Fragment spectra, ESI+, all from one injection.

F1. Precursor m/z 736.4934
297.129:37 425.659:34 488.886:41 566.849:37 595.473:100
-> PE 36:6, C41H70NO8P, [M+H]+; phosphatidylethanolamine by its class-specific fragments. RT 7.9 min. Collision energy 30.
Annotated peaks: 595.473 C35H66NO4P+•

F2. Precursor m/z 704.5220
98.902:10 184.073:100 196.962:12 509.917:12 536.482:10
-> PC 30:1, C38H74NO8P, [M+H]+; phosphatidylcholine by its class-specific fragments. RT 7.9 min. Collision energy 30.
Annotated peaks: 536.482 C37H62NO+; 184.073 C5H15NO4P+

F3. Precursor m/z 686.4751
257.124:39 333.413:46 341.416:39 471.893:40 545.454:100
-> Level 3: PE 32:3 | C37H68NO8P | [M+H]+. RT 7.9 min. Collision energy 30.
Annotated peaks: 545.454 C35H61O4+; 257.124 C12H19NO5+•

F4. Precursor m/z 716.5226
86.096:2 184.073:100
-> Likely formula C39H74NO8P ([M+H]+, ion C39H75NO8P+). Class: Glycerophospholipids. RT 8.0 min. Collision energy 30.
Annotated peaks: 184.073 C5H15NO4P+

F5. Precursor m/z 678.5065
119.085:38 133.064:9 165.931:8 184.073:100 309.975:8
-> PC 28:0, C36H72NO8P, [M+H]+; phosphatidylcholine by its class-specific fragments. RT 8.0 min. Collision energy 30.
Annotated peaks: 184.073 C5H15NO4P+; 133.064 C9H9O+; 119.085 C9H11+

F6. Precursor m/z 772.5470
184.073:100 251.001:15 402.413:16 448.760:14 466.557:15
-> Unassigned. RT 8.0 min. Collision energy 30.

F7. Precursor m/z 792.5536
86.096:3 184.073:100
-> Tentative composition C45H79NO8P+. RT 8.0 min. Collision energy 30.
Annotated peaks: 184.073 C5H15NO4P+

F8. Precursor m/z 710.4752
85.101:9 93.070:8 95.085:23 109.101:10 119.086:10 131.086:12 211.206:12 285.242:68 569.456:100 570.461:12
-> Level 3: PE 34:5 | C39H68NO8P | [M+H]+. RT 8.0 min. Collision energy 30.
Annotated peaks: 569.456 C37H61O4+; 285.242 C17H33O3+; 211.206 C14H27O+; 131.086 C10H11+; 119.086 C9H11+; 109.101 C8H13+; 95.085 C7H11+; 93.070 C7H9+; 85.101 C6H13+

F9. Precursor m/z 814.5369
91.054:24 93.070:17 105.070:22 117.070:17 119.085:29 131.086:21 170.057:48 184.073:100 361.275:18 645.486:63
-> Likely formula C47H76NO8P ([M+H]+, ion C47H77NO8P+). Class: Glycerophospholipids. RT 8.0 min. Collision energy 30.
Candidates for C47H76NO8P [M+H]+, with the chance of each: CCC=CCC=CCC=CCC=CCC=CCCCC(=O)OC(COC(=O)CCCCCCC=CCC=CCC=CCC=CCC)COP(=O)(O)OCCN(C)C 0.30; something else 0.70
Annotated peaks: 645.486 C43H65O4+; 361.275 C26H35N+•; 184.073 C5H15NO4P+; 170.057 C4H13NO4P+; 131.086 C10H11+; 119.085 C9H11+; 117.070 C9H9+; 105.070 C8H9+; 93.070 C7H9+; 91.054 C7H7+

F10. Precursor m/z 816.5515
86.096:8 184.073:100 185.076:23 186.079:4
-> Tentative composition C47H79NO8P+. RT 8.0 min. Collision energy 30.
Annotated peaks: 184.073 C5H15NO4P+; 86.096 C5H12N+

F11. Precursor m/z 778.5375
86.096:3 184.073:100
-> Likely formula C44H76NO8P ([M+H]+, ion C44H77NO8P+). Class: Glycerophospholipids. RT 8.0 min. Collision energy 30.
Annotated peaks: 184.073 C5H15NO4P+

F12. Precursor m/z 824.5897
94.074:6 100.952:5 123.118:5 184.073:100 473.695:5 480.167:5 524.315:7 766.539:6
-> No confident match or formula. RT 8.0 min. Collision energy 30.

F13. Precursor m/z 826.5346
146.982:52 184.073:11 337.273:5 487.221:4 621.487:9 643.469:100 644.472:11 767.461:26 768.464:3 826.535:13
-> Likely formula C46H78NO8P ([M+Na]+, ion C46H78NNaO8P+). Class: Glycerophospholipids. RT 8.0 min. Collision energy 30.
Annotated peaks: 826.535 precursor; 767.461 C43H69NaO8P+ (loss of C3H9N); 621.487 C41H65O4+; 337.273 C21H37O3+; 146.982 C2H5NaO4P+

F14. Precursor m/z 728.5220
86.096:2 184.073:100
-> Level 3: PC 32:3 | C40H74NO8P | [M+H]+. Only the total of carbons and double bonds is known. RT 8.0 min. Collision energy 30.
Annotated peaks: 184.073 C5H15NO4P+

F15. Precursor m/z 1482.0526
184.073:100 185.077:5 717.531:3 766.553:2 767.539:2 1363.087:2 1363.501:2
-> Not annotated. RT 8.0 min. Collision energy 30.

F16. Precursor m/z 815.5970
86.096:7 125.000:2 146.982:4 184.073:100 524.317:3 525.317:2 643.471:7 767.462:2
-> No annotation. RT 8.0 min. Collision energy 30.

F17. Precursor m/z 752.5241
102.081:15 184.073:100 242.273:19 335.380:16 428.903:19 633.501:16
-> Lipid: PC 34:5 (C42H74NO8P, [M+H]+). RT 8.0 min. Collision energy 30.
Annotated peaks: 184.073 C5H15NO4P+

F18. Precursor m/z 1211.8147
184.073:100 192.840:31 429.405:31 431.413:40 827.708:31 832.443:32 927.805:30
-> Unknown. RT 8.0 min. Collision energy 30.

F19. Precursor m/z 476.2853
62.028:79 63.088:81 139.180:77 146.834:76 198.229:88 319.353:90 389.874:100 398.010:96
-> No annotation. RT 8.0 min. Collision energy 30.

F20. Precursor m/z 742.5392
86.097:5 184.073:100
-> Ion formula C41H77NO8P+; adduct and structure open. Class: Glycerophospholipids. RT 8.1 min. Collision energy 30.
Annotated peaks: 184.073 C5H15NO4P+; 86.097 C5H12N+

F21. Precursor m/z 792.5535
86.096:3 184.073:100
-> Tentative composition C45H79NO8P+. RT 8.1 min. Collision energy 30.
Annotated peaks: 184.073 C5H15NO4P+

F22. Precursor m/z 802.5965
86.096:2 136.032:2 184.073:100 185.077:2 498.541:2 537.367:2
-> Lipid PC 36:2;O (C44H84NO9P, [M+H]+); chains and positions are not fixed. RT 8.1 min. Collision energy 30.
Annotated peaks: 184.073 C5H15NO4P+

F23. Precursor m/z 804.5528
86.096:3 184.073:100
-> Lipid PC 38:7 (C46H78NO8P, [M+H]+); chains and positions are not fixed. RT 8.1 min. Collision energy 30.
Annotated peaks: 184.073 C5H15NO4P+

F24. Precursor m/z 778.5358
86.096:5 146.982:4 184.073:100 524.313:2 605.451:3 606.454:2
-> Likely formula C44H76NO8P ([M+H]+, ion C44H77NO8P+). RT 8.1 min. Collision energy 30.
Annotated peaks: 184.073 C5H15NO4P+; 86.096 C5H12N+

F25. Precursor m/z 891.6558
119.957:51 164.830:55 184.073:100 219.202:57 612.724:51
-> Not annotated. RT 8.1 min. Collision energy 30.

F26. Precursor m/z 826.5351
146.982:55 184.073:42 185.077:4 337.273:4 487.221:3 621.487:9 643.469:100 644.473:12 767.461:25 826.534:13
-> Likely formula C46H78NO8P ([M+Na]+, ion C46H78NNaO8P+). RT 8.1 min. Collision energy 30.
Annotated peaks: 826.534 precursor; 767.461 C43H69NaO8P+ (loss of C3H9N); 621.487 C41H65O4+; 146.982 C2H5NaO4P+

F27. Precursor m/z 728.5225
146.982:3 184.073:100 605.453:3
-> Lipid PC 32:3 (C40H74NO8P, [M+H]+); chains and positions are not fixed. RT 8.1 min. Collision energy 30.
Annotated peaks: 184.073 C5H15NO4P+

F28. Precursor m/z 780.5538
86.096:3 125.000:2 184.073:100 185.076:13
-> Likely formula C44H78NO8P ([M+H]+, ion C44H79NO8P+). Class: Glycerophospholipids. RT 8.1 min. Collision energy 30.
Annotated peaks: 184.073 C5H15NO4P+

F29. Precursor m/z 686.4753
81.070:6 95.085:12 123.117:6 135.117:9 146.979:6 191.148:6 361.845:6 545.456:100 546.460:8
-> Ion formula C37H69NO8P+; adduct and structure open. Class: Glycerophospholipids. RT 8.1 min. Collision energy 30.
Annotated peaks: 545.456 C35H61O4+; 135.117 C10H15+; 123.117 C9H15+; 95.085 C7H11+; 81.070 C6H9+

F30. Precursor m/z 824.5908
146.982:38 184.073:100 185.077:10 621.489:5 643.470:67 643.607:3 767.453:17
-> Unknown. RT 8.2 min. Collision energy 30.

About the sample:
Organism: Caenorhabditis elegans
Instrument: Thermo Orbitrap ID-X Tribrid
This injection: medium: NGM plates with OP50, 51 mM NaCl; material: whole worms (day 1 adults); time: day 1 adult; genotype: wild type; method: positive mode lipidomics, C18; chromatography: Reversed phase; Thermo Accucore Vanquish C18+ UHPLC (100 x 2.1mm, 1.5um)
Data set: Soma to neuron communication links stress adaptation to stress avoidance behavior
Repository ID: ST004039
